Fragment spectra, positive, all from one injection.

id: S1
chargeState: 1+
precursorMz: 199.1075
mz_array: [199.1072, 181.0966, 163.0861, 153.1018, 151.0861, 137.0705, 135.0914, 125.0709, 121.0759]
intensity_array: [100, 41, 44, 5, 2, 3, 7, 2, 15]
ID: C9H15N2O3+; most likely C9H14N2O3 as [M+H]+. No structure assigned. Likely class: Diazines. Eluted at 1.3 min.
Chance of each structure for C9H14N2O3 [M+H]+: 26% 2-Methyl-3-(2',3',4'-trihydroxybutyl)pyrazine, Cc1nccnc1CC(O)C(O)CO | 22% 4-(6-methylpyrazin-2-yl)butane-1,2,3-triol, Cc1cncc(CC(O)C(O)CO)n1 | 52% other
Peaks: 121.0759 = C7H9N2+ | 125.0709 = C6H9N2O+ | 135.0914 = C8H11N2+ | 137.0705 = C7H9N2O+ | 151.0861 = C8H11N2O+ | 153.1018 = C8H13N2O+ | 163.0861 = C9H11N2O+ | 181.0966 = C9H13N2O2+ | 199.1072 = precursor

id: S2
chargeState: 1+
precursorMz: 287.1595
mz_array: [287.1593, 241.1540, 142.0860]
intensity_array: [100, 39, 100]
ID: C13H23N2O5+; most likely C13H22N2O5 as [M+H]+. No structure assigned. Likely class: Carboxylic acids and derivatives. Eluted at 1.4 min.
Chance of each structure for C13H22N2O5 [M+H]+: 25% CC(C)(C)OC(=O)NC1CCCCN(CC(=O)O)C1=O | 75% other
Peaks: 142.0860 = C7H12NO2+ | 241.1540 = C12H21N2O3+ | 287.1593 = precursor

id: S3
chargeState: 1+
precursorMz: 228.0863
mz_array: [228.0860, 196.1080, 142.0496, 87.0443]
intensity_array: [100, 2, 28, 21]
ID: C10H14NO5+; most likely C10H13NO5 as [M+H]+. No structure assigned. Eluted at 1.4 min.
Peaks: 87.0443 = C4H7O2+ | 142.0496 = C6H8NO3+ | 228.0860 = precursor

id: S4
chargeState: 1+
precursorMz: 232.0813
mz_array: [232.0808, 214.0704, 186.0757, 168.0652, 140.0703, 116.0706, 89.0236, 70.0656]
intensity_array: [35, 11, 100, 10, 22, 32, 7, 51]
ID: C9H14NO6+; most likely C9H13NO6 as [M+H]+. No structure assigned. Likely class: Carboxylic acids and derivatives. Eluted at 1.4 min.
Chance of each structure for C9H13NO6 [M+H]+: 21% O=C(O)C(O)CC(=O)N1CCCC1C(=O)O | 5% O=C(O)CC(O)C(=O)N1CCCC1C(=O)O (in silico) | 74% other
Peaks: 70.0656 = C4H8N+ | 89.0236 = C3H5O3+ | 116.0706 = C5H10NO2+ | 140.0703 = C7H10NO2+ | 168.0652 = C8H10NO3+ | 186.0757 = C8H12NO4+ | 214.0704 = C9H12NO5+ | 232.0808 = precursor

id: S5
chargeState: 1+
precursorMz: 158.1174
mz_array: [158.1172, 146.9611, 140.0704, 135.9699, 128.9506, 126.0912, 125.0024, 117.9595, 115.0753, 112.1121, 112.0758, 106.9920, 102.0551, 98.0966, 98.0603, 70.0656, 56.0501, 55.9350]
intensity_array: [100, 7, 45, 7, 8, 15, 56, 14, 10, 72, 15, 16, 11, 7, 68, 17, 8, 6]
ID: The ion is C8H16NO2+. Eluted at 1.4 min.
Peaks: 56.0501 = C3H6N+ | 70.0656 = C4H8N+ | 98.0603 = C5H8NO+ | 98.0966 = C6H12N+ | 102.0551 = C4H8NO2+ | 112.0758 = C6H10NO+ | 112.1121 = C7H14N+ | 115.0753 = C6H11O2+ | 126.0912 = C7H12NO+ | 158.1172 = precursor

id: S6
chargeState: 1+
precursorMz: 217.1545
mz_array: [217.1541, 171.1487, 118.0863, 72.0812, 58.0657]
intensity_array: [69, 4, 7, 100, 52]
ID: C10H21N2O3+; most likely C10H20N2O3 as [M+H]+. No structure assigned. Likely class: Carboxylic acids and derivatives. Eluted at 1.4 min.
Peaks: 58.0657 = C3H8N+ | 72.0812 = C4H10N+ | 118.0863 = C5H12NO2+ | 171.1487 = C9H19N2O+ | 217.1541 = precursor

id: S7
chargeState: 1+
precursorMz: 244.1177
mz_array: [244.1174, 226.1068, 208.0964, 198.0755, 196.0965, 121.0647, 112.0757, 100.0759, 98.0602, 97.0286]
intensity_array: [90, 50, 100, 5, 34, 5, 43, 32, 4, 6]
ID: The ion is C11H18NO5+. Likely class: Organooxygen compounds. Eluted at 1.4 min.
Chance of each structure for C11H19NO6 [M+H-H2O]+: 9% O=C1CCCCN1CC1(O)OC(CO)C(O)C1O (in silico) | 4% O=C1CCCCN1CC1(O)OCC(O)C(O)C1O (in silico) | 87% other
Peaks: 97.0286 = C5H5O2+ | 98.0602 = C5H8NO+ | 100.0759 = C5H10NO+ | 112.0757 = C6H10NO+ | 121.0647 = C8H9O+ | 196.0965 = C10H14NO3+ | 198.0755 = C9H12NO4+ | 208.0964 = C11H14NO3+ | 226.1068 = C11H16NO4+ | 244.1174 = precursor

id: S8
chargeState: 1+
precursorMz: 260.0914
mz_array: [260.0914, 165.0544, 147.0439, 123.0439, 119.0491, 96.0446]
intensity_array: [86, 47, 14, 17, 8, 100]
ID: C14H14NO4+; most likely C14H14NO4 as [M]+. No structure assigned. Eluted at 1.5 min.
Chance of each structure for C14H14NO4 [M]+: 21% O=C(O)C(Cc1ccc(O)cc1)[n+]1cccc(O)c1 (in silico) | 79% other
Peaks: 96.0446 = C5H6NO+ | 119.0491 = C8H7O+ | 123.0439 = C7H7O2+ | 147.0439 = C9H7O2+ | 165.0544 = C9H9O3+ | 260.0914 = precursor

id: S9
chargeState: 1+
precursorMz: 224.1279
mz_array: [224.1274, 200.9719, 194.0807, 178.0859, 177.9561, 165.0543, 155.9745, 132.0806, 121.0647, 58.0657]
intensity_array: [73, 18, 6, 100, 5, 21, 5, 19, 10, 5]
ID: The ion is C12H18NO3+. Eluted at 1.5 min.
Peaks: 58.0657 = C3H8N+ | 121.0647 = C8H9O+ | 132.0806 = C9H10N+ | 165.0543 = C9H9O3+ | 178.0859 = C10H12NO2+ | 194.0807 = C10H12NO3+ | 224.1274 = precursor

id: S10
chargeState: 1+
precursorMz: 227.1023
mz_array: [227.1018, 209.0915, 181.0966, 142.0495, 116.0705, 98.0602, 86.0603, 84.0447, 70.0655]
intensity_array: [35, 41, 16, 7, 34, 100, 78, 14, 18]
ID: C10H15N2O4+; most likely C10H14N2O4 as [M+H]+. No structure assigned. Likely class: Carboxylic acids and derivatives. Eluted at 1.5 min.
Peaks: 70.0655 = C4H8N+ | 84.0447 = C4H6NO+ | 86.0603 = C4H8NO+ | 98.0602 = C5H8NO+ | 116.0705 = C5H10NO2+ | 142.0495 = C6H8NO3+ | 181.0966 = C9H13N2O2+ | 209.0915 = C10H13N2O3+ | 227.1018 = precursor

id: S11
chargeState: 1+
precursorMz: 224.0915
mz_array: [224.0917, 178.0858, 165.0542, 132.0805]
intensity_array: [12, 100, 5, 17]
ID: C11H14NO4+; most likely C11H13NO4 as [M+H]+. No structure assigned. Likely class: Carboxylic acids and derivatives. Eluted at 1.6 min.
Chance of each structure for C11H13NO4 [M+H]+: 35% 2-(carboxymethylamino)-3-phenylpropanoic acid, O=C(O)CNC(Cc1ccccc1)C(=O)O | 65% other
Peaks: 132.0805 = C9H10N+ | 165.0542 = C9H9O3+ | 178.0858 = C10H12NO2+ | 224.0917 = precursor

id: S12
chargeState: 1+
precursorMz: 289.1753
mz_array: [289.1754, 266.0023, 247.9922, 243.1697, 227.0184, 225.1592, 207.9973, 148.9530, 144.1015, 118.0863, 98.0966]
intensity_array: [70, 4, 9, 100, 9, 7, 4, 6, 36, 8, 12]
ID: C13H25N2O5+; most likely C13H24N2O5 as [M+H]+. No structure assigned. Likely class: Carboxylic acids and derivatives. Eluted at 1.6 min.
Peaks: 98.0966 = C6H12N+ | 118.0863 = C5H12NO2+ | 144.1015 = C7H14NO2+ | 225.1592 = C12H21N2O2+ | 243.1697 = C12H23N2O3+ | 289.1754 = precursor

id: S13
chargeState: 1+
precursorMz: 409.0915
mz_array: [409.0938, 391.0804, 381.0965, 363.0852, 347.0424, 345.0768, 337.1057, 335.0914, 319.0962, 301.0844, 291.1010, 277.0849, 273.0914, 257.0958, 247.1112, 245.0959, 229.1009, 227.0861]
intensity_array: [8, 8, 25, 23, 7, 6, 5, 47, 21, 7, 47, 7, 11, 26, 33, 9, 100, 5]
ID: The ion is C22H17O8+. Eluted at 1.7 min.
Peaks: 227.0861 = C18H11+ | 229.1009 = C18H13+ | 245.0959 = C18H13O+ | 247.1112 = C18H15O+ | 257.0958 = C19H13O+ | 273.0914 = C19H13O2+ | 277.0849 = C18H13O3+ | 291.1010 = C19H15O3+ | 319.0962 = C20H15O4+ | 335.0914 = C20H15O5+ | 337.1057 = C20H17O5+ | 363.0852 = C21H15O6+ | 381.0965 = C21H17O7+ | 391.0804 = C22H15O7+ | 409.0938 = precursor

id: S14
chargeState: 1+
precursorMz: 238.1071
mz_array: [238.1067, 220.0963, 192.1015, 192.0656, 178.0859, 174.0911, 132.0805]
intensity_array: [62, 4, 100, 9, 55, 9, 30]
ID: C12H16NO4+; most likely C12H15NO4 as [M+H]+. No structure assigned. Likely class: Carboxylic acids and derivatives. Eluted at 1.7 min.
Chance of each structure for C12H15NO4 [M+H]+: 22% 2-(2-carboxyethylamino)-3-phenylpropanoic acid, O=C(O)CCNC(Cc1ccccc1)C(=O)O (in silico) | 78% other
Peaks: 132.0805 = C9H10N+ | 174.0911 = C11H12NO+ | 178.0859 = C10H12NO2+ | 192.0656 = C10H10NO3+ | 192.1015 = C11H14NO2+ | 220.0963 = C12H14NO3+ | 238.1067 = precursor

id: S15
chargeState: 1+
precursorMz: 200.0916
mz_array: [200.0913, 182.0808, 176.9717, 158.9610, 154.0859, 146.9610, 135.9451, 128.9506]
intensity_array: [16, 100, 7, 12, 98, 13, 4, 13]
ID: The ion is C9H14NO4+. Eluted at 1.8 min.
Peaks: 154.0859 = C8H12NO2+ | 182.0808 = C9H12NO3+ | 200.0913 = precursor

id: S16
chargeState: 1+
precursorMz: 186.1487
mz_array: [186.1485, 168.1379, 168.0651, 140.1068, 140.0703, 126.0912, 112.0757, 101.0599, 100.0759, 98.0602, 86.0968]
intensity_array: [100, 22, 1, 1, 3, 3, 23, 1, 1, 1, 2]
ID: C10H20NO2+; most likely C10H19NO2 as [M+H]+. No structure assigned. Eluted at 1.8 min.
Peaks: 86.0968 = C5H12N+ | 98.0602 = C5H8NO+ | 100.0759 = C5H10NO+ | 101.0599 = C5H9O2+ | 112.0757 = C6H10NO+ | 126.0912 = C7H12NO+ | 140.1068 = C8H14NO+ | 168.1379 = C10H18NO+ | 186.1485 = precursor

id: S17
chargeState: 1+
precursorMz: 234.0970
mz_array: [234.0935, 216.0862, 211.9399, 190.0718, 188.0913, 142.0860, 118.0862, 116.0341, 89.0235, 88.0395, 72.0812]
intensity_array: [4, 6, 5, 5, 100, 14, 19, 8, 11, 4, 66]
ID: C9H16NO6+; most likely C9H15NO6 as [M+H]+. No structure assigned. Likely class: Carboxylic acids and derivatives. Eluted at 1.8 min.
Chance of each structure for C9H15NO6 [M+H]+: 45% CC(C)C(NC(=O)CC(O)C(=O)O)C(=O)O | 26% CC(C)C(NC(=O)C(O)CC(=O)O)C(=O)O | 29% other
Peaks: 72.0812 = C4H10N+ | 88.0395 = C3H6NO2+ | 89.0235 = C3H5O3+ | 116.0341 = C4H6NO3+ | 118.0862 = C5H12NO2+ | 142.0860 = C7H12NO2+ | 188.0913 = C8H14NO4+ | 216.0862 = C9H14NO5+

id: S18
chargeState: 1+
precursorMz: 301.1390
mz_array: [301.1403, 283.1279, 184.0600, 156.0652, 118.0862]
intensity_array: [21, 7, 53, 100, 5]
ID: C13H21N2O6+; most likely C13H20N2O6 as [M+H]+. No structure assigned. Likely class: Carboxylic acids and derivatives. Eluted at 1.9 min.
Peaks: 118.0862 = C5H12NO2+ | 156.0652 = C7H10NO3+ | 184.0600 = C8H10NO4+ | 283.1279 = C13H19N2O5+ | 301.1403 = precursor

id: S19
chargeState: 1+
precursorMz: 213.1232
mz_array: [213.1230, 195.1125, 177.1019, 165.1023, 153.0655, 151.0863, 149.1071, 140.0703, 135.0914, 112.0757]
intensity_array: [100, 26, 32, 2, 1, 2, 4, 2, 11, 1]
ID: C10H17N2O3+; most likely C10H16N2O3 as [M+H]+. No structure assigned. Likely class: Diazines. Eluted at 2.1 min.
Chance of each structure for C10H16N2O3 [M+H]+: 8% Cc1cnc(C)c(CC(O)C(O)CO)n1 (in silico) | 7% 4-(5,6-dimethylpyrazin-2-yl)butane-1,2,3-triol, Cc1ncc(CC(O)C(O)CO)nc1C | 4% Cc1cnc(CC(O)C(O)CO)c(C)n1 (in silico) | 81% other
Peaks: 112.0757 = C6H10NO+ | 135.0914 = C8H11N2+ | 140.0703 = C7H10NO2+ | 149.1071 = C9H13N2+ | 151.0863 = C8H11N2O+ | 153.0655 = C7H9N2O2+ | 165.1023 = C9H13N2O+ | 177.1019 = C10H13N2O+ | 195.1125 = C10H15N2O2+ | 213.1230 = precursor

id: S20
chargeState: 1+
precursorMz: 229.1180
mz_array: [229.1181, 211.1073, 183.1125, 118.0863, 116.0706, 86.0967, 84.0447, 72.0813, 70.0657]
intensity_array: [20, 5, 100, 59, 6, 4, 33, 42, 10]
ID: The ion is C10H17N2O4+. Likely class: Carboxylic acids and derivatives. Eluted at 2.2 min.
Chance of each structure for C10H16N2O4 [M+H]+: 29% Pyroglutamylvaline, CC(C)C(NC(=O)C1CCC(=O)N1)C(=O)O | 7% 3-(3,6-dioxo-5-propan-2-ylpiperazin-2-yl)propanoic acid, CC(C)C1NC(=O)C(CCC(=O)O)NC1=O | 64% other
Peaks: 70.0657 = C4H8N+ | 72.0813 = C4H10N+ | 84.0447 = C4H6NO+ | 86.0967 = C5H12N+ | 116.0706 = C5H10NO2+ | 118.0863 = C5H12NO2+ | 183.1125 = C9H15N2O2+ | 211.1073 = C10H15N2O3+ | 229.1181 = precursor

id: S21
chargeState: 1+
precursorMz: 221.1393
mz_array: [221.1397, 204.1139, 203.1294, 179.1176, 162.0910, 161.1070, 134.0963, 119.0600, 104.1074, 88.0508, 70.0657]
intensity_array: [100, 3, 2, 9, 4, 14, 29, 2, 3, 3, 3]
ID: The ion is C11H17N4O+. Eluted at 2.2 min.
Peaks: 70.0657 = C4H8N+ | 104.1074 = C5H14NO+ | 119.0600 = C7H7N2+ | 134.0963 = C9H12N+ | 161.1070 = C10H13N2+ | 162.0910 = C10H12NO+ | 179.1176 = C10H15N2O+ | 203.1294 = C11H15N4+ | 204.1139 = C11H14N3O+ | 221.1397 = precursor

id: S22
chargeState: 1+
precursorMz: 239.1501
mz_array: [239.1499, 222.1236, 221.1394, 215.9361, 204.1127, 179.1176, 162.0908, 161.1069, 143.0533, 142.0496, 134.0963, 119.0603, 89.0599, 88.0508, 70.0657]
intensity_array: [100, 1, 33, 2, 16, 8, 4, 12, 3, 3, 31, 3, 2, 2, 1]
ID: The ion is C11H19N4O2+. Eluted at 2.4 min.
Peaks: 70.0657 = C4H8N+ | 119.0603 = C7H7N2+ | 134.0963 = C9H12N+ | 161.1069 = C10H13N2+ | 162.0908 = C10H12NO+ | 179.1176 = C10H15N2O+ | 204.1127 = C11H14N3O+ | 222.1236 = C11H16N3O2+ | 239.1499 = precursor

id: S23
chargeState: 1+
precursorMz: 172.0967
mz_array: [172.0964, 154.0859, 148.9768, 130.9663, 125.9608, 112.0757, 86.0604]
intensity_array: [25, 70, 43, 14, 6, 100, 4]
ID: C8H14NO3+; most likely C8H13NO3 as [M+H]+. No structure assigned. Eluted at 2.7 min.
Peaks: 86.0604 = C4H8NO+ | 112.0757 = C6H10NO+ | 154.0859 = C8H12NO2+ | 172.0964 = precursor

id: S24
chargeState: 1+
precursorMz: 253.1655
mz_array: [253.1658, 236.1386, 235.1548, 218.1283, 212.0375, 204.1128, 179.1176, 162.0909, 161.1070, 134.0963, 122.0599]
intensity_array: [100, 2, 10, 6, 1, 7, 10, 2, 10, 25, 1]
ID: The ion is C12H21N4O2+. Eluted at 2.8 min.
Peaks: 122.0599 = C7H8NO+ | 134.0963 = C9H12N+ | 161.1070 = C10H13N2+ | 162.0909 = C10H12NO+ | 179.1176 = C10H15N2O+ | 204.1128 = C11H14N3O+ | 218.1283 = C12H16N3O+ | 235.1548 = C12H19N4O+ | 236.1386 = C12H18N3O2+ | 253.1658 = precursor

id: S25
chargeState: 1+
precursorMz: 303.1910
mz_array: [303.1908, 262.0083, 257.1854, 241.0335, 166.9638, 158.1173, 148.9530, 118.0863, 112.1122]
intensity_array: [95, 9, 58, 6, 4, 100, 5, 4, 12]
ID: C14H27N2O5+; most likely C14H26N2O5 as [M+H]+. No structure assigned. Eluted at 2.8 min.
Peaks: 112.1122 = C7H14N+ | 118.0863 = C5H12NO2+ | 158.1173 = C8H16NO2+ | 257.1854 = C13H25N2O3+ | 303.1908 = precursor

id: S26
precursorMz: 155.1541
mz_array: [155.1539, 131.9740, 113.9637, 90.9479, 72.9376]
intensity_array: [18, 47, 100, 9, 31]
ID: Unassigned. Eluted at 3.1 min.

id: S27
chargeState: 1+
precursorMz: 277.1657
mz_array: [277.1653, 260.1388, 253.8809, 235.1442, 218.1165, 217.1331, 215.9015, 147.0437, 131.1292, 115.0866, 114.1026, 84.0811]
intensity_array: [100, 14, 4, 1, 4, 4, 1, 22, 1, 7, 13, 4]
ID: C14H20N4O2, [M+H]+: Coumaroyl agmatine or an isomer (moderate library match). NC(N)=NCCCCNC(=O)C=Cc1ccc(O)cc1. Class: Cinnamic acids and derivatives. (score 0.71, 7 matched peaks). Eluted at 3.5 min.
Peaks: 114.1026 = C5H12N3+ | 115.0866 = C5H11N2O+ | 131.1292 = C5H15N4+ | 147.0437 = C9H7O2+ | 217.1331 = C13H17N2O+ | 218.1165 = C13H16NO2+ | 235.1442 = C13H19N2O2+ | 260.1388 = C14H18N3O2+ | 277.1653 = precursor

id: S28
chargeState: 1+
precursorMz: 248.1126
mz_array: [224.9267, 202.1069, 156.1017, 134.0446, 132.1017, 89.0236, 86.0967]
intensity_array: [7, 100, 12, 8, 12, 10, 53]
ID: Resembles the [M+H]+ spectrum of 2-(3-carboxypropanoylamino)-3-methylpentanoic acid (CCC(C)C(NC(=O)CCC(=O)O)C(=O)O, m/z 232.1179); the precursor differs by +O. That gives C10H17NO6 ([M+H]+). Probably an extra oxygen (hydroxylated or oxidized form); the site is not known. The link is tentative. Eluted at 3.7 min.
Peaks: 86.0967 = C5H12N+ | 89.0236 = C3H5O3+ | 132.1017 = C6H14NO2+ | 134.0446 = C4H8NO4+ | 202.1069 = C9H16NO4+

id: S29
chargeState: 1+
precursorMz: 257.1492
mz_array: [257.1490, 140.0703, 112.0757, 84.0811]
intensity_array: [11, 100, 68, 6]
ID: The ion is C12H21N2O4+. Likely class: Carboxylic acids and derivatives. Eluted at 3.7 min.
Peaks: 84.0811 = C5H10N+ | 112.0757 = C6H10NO+ | 140.0703 = C7H10NO2+ | 257.1490 = precursor

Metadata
Organism or sample type: Solanum pseudoquina
Acquired on: Q Exactive Plus
Preparation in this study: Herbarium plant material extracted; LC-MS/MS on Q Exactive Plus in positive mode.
Method: positive mode, Q Exactive Plus
Material: herbarium plant specimen
Title: RFA Herbarium Solanum samples 2018
Keywords: Solanum, Herbarium
Accession: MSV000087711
